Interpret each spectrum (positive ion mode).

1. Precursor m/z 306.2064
+++ >50%: 306.208 [C18H28NO3+ (precursor)]; 113.059 [C6H9O2+ loss of C12H19NO]; 102.091 [C5H12NO+]. ++ 10-50%: 241.077.
ID: Composition C18H28NO3+; not identified further. (p = 0.92). Retention time: 0.9 min. CE 30.

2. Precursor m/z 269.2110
+++ >50%: 251.199; 183.103; 137.096 [C9H13O+ loss of C7H16O2]; 135.117 [C10H15+ loss of C6H14O3]; 123.117 [C9H15+ loss of C7H14O3]; 123.080 [C8H11O+ loss of C8H18O2]; 121.101 [C9H13+ loss of C7H16O3]; 111.080 [C7H11O+ loss of C9H18O2]; 109.101 [C8H13+ loss of C8H16O3]; 95.085 [C7H11+ loss of C9H18O3]; 83.049 [C5H7O+ loss of C11H22O2]. ++ 10-50%: 209.056; 151.112 [C10H15O+ loss of C6H14O2]; 125.096 [C8H13O+ loss of C8H16O2]; 115.075 [C6H11O2+ loss of C10H18O]; 113.060 [C6H9O2+ loss of C10H20O]; 99.080 [C6H11O+ loss of C10H18O2]; 69.070 [C5H9+].
ID: Composition C16H29O3+; not identified further. (p = 0.97). Retention time: 0.9 min. CE 30.

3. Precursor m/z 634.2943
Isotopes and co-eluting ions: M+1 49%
+++ >50%: 220.090. + <10%: 576.609; 234.116 [C8H14F2N5O+]; 184.073; 164.038; 163.033.
ID: Formula only (level 4): C33H37F2N7O4, [M+H]+. Retention time: 1.0 min. CE 30.

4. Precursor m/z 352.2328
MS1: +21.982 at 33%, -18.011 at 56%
+++ >50%: 173.080 [C8H13O4+ loss of C8H21NO3]; 129.054 [C6H9O3+]. ++ 10-50%: 189.148 [C10H21O3+ loss of C6H13NO4]; 101.096 [C6H13O+]; 101.060 [C5H9O2+]. + <10%: 176.154; 99.044 [C5H7O2+]; 83.086 [C6H11+].
ID: Likely formula C16H30O7 ([M+NH4]+, ion C16H34NO7+). (p = 0.98). Retention time: 1.0 min. CE 30.
Possible structures for C16H30O7 [M+NH4]+ (probability): CCCCOCCOCCOCCOC(=O)CCCC(=O)OC (in silico): 18%; other: 82%

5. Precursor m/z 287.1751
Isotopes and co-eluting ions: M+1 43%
+++ >50%: 287.175 [C17H23N2O2+ (precursor)]. ++ 10-50%: 133.076 [C8H9N2+ loss of C9H14O2]; 99.081 [C6H11O+ loss of C11H12N2O]. + <10%: 137.132 [C10H17+ loss of C7H6N2O2]; 111.080 [C7H11O+ loss of C10H12N2O]; 95.085 [C7H11+ loss of C10H12N2O2].
ID: Composition C17H23N2O2+; not identified further. (p = 0.98). Retention time: 1.0 min. CE 30.

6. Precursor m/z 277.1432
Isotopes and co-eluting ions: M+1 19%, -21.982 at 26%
+++ >50%: 149.023 [C8H5O3+ loss of C8H16O]. ++ 10-50%: 55.054 [C4H7+]. + <10%: 277.143 [C16H21O4+ (precursor)]; 203.071; 199.043; 117.098.
ID: Composition C16H21O4+; not identified further. (p = 0.96). Retention time: 1.0 min. CE 30.

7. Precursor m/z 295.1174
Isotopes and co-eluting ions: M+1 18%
+++ >50%: 149.023 [C8H5O3+ loss of C7H14O3]. ++ 10-50%: 133.065 [C9H9O+ loss of C6H10O5]. + <10%: 295.118 [C15H19O6+ (precursor)]; 222.274; 151.076; 127.039; 99.043; 97.028; 95.086; 59.049; 57.070; 55.054.
ID: Tentative composition C15H19O6+. (p = 0.83). Retention time: 1.1 min. CE 30.

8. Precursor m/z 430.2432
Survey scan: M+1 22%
+++ >50%: 216.123 [C10H18NO4+]. ++ 10-50%: 430.243 [C21H36NO8+ (precursor)]; 123.117 [C9H15+]. + <10%: 298.201; 242.139; 217.126; 176.091 [C7H14NO4+]; 159.065 [C7H11O4+]; 133.050; 115.039; 102.091; 84.081; 81.070.
ID: Composition C21H36NO8+; not identified further. Likely class: Carboxylic acids and derivatives. (p = 0.99). Retention time: 1.1 min. CE 30.

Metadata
Source: Caenorhabditis elegans
MS platform: Thermo Orbitrap ID-X Tribrid
Sample: material: whole worms (day 1 adults); genotype: wild type; medium: NGM plates with OP50, 51 mM NaCl; method: positive mode lipidomics, C18; time: day 1 adult; sample source: C.Elegans tissue
Study: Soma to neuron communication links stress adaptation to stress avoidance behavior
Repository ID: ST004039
